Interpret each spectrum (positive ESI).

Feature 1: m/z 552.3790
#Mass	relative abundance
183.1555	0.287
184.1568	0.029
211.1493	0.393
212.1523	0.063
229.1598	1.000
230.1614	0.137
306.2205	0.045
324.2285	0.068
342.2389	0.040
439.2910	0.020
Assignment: Likely formula C28H49N5O6 ([M+H]+, ion C28H50N5O6+). Class: Carboxylic acids and derivatives. Retention 3.8 min.
Candidates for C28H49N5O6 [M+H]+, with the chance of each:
- 0.16 CCC(C)C(N)C(=O)N1CCCC1C(=O)NC(C(=O)N1CCCC1C(=O)NC(C(=O)O)C(C)CC)C(C)CC (in silico)
- 0.05 CC(C)CC(N)C(=O)N1CCCC1C(=O)NC(CC(C)C)C(=O)N1CCCC1C(=O)NC(CC(C)C)C(=O)O
- 0.79 something else
Peaks:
- 211.1493 C16H19+
- 229.1598 C16H21O+
- 306.2205 C17H28N3O2+

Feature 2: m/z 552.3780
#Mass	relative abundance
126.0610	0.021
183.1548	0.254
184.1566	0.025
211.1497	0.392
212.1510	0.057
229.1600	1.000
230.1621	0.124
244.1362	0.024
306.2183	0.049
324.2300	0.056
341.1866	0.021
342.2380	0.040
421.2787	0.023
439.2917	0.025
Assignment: Likely formula C28H49N5O6 ([M+H]+, ion C28H50N5O6+). Class: Carboxylic acids and derivatives. Retention 3.9 min.
Candidates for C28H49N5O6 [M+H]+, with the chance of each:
- 0.16 CCC(C)C(N)C(=O)N1CCCC1C(=O)NC(C(=O)N1CCCC1C(=O)NC(C(=O)O)C(C)CC)C(C)CC (in silico)
- 0.05 CC(C)CC(N)C(=O)N1CCCC1C(=O)NC(CC(C)C)C(=O)N1CCCC1C(=O)NC(CC(C)C)C(=O)O
- 0.79 something else
Peaks:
- 211.1497 C16H19+
- 229.1600 C16H21O+
- 324.2300 C17H30N3O3+

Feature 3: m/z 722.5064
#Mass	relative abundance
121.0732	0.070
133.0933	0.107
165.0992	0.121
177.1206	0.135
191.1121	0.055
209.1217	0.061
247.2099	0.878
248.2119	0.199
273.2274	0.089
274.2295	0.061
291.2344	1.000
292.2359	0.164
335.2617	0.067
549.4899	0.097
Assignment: Likely formula C37H68O12 ([M+NH4]+, ion C37H72NO12+). Class: Phenol ethers. Retention 7.6 min.
Candidates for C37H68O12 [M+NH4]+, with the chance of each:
- 0.44 CCCCCCCCCc1ccc(OCCOCCOCCOCCOCCOCCOCCOCCOCCOCCOCCO)cc1
- 0.04 CCC(C)CCC(CC)c1ccc(OCCOCCOCCOCCOCCOCCOCCOCCOCCOCCOCCO)cc1
- 0.52 something else
Peaks:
- 247.2099 C17H27O+
- 291.2344 C19H31O2+
- 335.2617 C21H35O3+
- 549.4899 C35H65O4+

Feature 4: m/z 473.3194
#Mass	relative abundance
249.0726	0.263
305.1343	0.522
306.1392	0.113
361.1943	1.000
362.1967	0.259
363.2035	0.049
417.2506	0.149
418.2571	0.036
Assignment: Likely formula C29H45O3P ([M+H]+, ion C29H46O3P+). Class: Benzene and substituted derivatives. Retention 10.5 min.
Candidates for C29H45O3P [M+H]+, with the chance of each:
- 0.29 bis(2,4-ditert-butylphenyl) methyl phosphite, COP(Oc1ccc(C(C)(C)C)cc1C(C)(C)C)Oc1ccc(C(C)(C)C)cc1C(C)(C)C
- 0.09 CC(C)(C)c1ccc(OP(C)(=O)Oc2ccc(C(C)(C)C)cc2C(C)(C)C)c(C(C)(C)C)c1
- 0.04 Cc1cc(C(C)(C)C)c(OP(O)Oc2ccc(C(C)(C)C)cc2C(C)(C)C)c(C(C)(C)C)c1
- 0.58 something else
Peaks:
- 305.1343 C17H22O3P+
- 361.1943 C21H30O3P+

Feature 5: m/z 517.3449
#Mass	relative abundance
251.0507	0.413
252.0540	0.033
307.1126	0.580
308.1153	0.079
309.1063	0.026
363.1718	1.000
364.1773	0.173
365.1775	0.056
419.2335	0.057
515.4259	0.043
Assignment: Likely formula C31H49O4P ([M+H]+, ion C31H50O4P+). Class: Organic phosphoric acids and derivatives. Retention 11.0 min.
Candidates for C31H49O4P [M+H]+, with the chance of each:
- 0.14 CC(C)OP(=O)(Oc1ccc(C(C)(C)C)cc1C(C)(C)C)Oc1ccc(C(C)(C)C)cc1C(C)(C)C (in silico)
- 0.06 CCCOP(=O)(Oc1ccc(C(C)(C)C)cc1C(C)(C)C)Oc1ccc(C(C)(C)C)cc1C(C)(C)C (in silico)
- 0.80 something else
Peaks:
- 307.1126 C16H20O4P+
- 363.1718 C20H28O4P+
- 419.2335 C24H36O4P+ (loss of C7H14)

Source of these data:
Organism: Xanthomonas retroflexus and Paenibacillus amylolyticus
Instrument: microTOF LC
Sample: extract: pooled methanol, butanol and ethyl acetate; treatment: co-culture interaction zone; time: 24 h; medium: 50% tryptic soy agar
Data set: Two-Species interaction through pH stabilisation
Tags: Metabolomics, Bacteria
